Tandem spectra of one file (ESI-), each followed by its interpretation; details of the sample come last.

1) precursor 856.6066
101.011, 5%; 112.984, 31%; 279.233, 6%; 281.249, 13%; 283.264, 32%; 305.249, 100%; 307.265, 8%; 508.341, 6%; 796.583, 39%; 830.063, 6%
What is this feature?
Fragments are those of a phosphatidylcholine. Mass fits PC 18:0_20:3, C46H86NO8P, as [M+HCOO]-. RT = 10.3 min CE 25.
Annotated peaks: 508.341: C25H51NO7P-; 307.265: C20H35O2-; 305.249: C20H33O2-; 283.264: C18H35O2-; 281.249: C18H33O2-; 279.233: C18H31O2-

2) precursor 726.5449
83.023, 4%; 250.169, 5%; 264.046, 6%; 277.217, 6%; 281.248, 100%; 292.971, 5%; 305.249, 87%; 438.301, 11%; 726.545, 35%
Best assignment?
Likely formula C41H78NO7P ([M-H]-, ion C41H77NO7P-). Likely class: Glycerophospholipids. (p = 0.99). RT = 10.3 min CE 25.
Annotated peaks: 726.545: C41H77NO7P- (precursor); 305.249: C20H33O2-; 281.248: C18H33O2-; 277.217: C18H29O2-

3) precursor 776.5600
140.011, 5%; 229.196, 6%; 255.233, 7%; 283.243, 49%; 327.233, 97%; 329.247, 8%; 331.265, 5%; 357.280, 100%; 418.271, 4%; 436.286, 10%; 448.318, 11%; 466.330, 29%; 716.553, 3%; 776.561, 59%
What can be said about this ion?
Composition C45H79NO7P-; not identified further. Likely class: Glycerophospholipids. (p = 0.99). RT = 10.3 min CE 25.
Annotated peaks: 776.561: C45H79NO7P- (precursor); 466.330: C23H49NO6P-; 448.318: C23H47NO5P-; 357.280: C24H37O2-; 331.265: C22H35O2-; 327.233: C22H31O2-; 283.243: C21H31-; 255.233: C16H31O2-; 229.196: C17H25-; 140.011: C2H7NO4P-

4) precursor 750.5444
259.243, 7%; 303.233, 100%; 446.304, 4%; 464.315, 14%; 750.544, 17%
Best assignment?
Composition C43H77NO7P-; not identified further. Likely class: Glycerophospholipids. (p = 1.00). RT = 10.3 min CE 25.
Annotated peaks: 750.544: C43H77NO7P- (precursor); 464.315: C23H47NO6P-; 446.304: C23H45NO5P-; 303.233: C20H31O2-; 259.243: C19H31-

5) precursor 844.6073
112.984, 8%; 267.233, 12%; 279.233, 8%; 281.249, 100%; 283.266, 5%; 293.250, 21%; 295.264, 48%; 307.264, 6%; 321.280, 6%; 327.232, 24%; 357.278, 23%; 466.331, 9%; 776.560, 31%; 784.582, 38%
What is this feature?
[M+HCOO]- of PC 18:1_19:1, C45H86NO8P (rule-based lipid annotation). RT = 10.3 min CE 25.
Annotated peaks: 776.560: C45H79NO7P- (loss of CH8O3); 466.331: C23H49NO6P-; 327.232: C22H31O2-; 321.280: C21H37O2-; 307.264: C20H35O2-; 295.264: C19H35O2-; 281.249: C18H33O2-; 279.233: C18H31O2-; 267.233: C17H31O2-

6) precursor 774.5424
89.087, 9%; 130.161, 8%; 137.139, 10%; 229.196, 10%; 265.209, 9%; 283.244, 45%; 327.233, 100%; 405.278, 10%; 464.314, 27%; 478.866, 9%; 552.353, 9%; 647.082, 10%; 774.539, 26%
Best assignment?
Likely formula C45H78NO7P ([M-H]-, ion C45H77NO7P-). Likely class: Glycerophospholipids. (p = 0.95). RT = 10.3 min CE 25.
Annotated peaks: 774.539: C45H77NO7P- (precursor); 464.314: C23H47NO6P-; 405.278: C21H42O5P-; 327.233: C22H31O2-; 283.244: C21H31-; 229.196: C17H25-; 130.161: C8H20N-

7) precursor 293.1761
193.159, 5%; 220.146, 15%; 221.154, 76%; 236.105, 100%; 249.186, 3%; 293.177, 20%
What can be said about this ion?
Composition C17H25O4-; not identified further. (p = 1.00). RT = 10.4 min CE 25.
Annotated peaks: 293.177: C17H25O4- (precursor); 236.105: C13H16O4-•; 221.154: C14H21O2- (loss of C3H4O2); 220.146: C14H20O2-•; 193.159: C13H21O- (loss of C4H4O3)

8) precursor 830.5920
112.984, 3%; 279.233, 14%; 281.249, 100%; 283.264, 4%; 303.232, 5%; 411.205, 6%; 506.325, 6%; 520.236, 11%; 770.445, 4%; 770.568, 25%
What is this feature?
[M+HCOO]- of PC 18:1_18:1, C44H84NO8P (rule-based lipid annotation). RT = 10.4 min CE 25.
Annotated peaks: 506.325: C25H49NO7P-; 303.232: C20H31O2-; 283.264: C18H35O2-; 281.249: C18H33O2-; 279.233: C18H31O2-

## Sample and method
Species: Homo sapiens
Instrument: Thermo Q Exactive Orbitrap
This injection: material: renal cancer cells; medium: DMEM with 10% fetal bovine serum; genotype: STBD1 knockdown (shSTBD1); strain: RCC4; method: negative ion mode; extract: methanol-chloroform lipid extraction
Project: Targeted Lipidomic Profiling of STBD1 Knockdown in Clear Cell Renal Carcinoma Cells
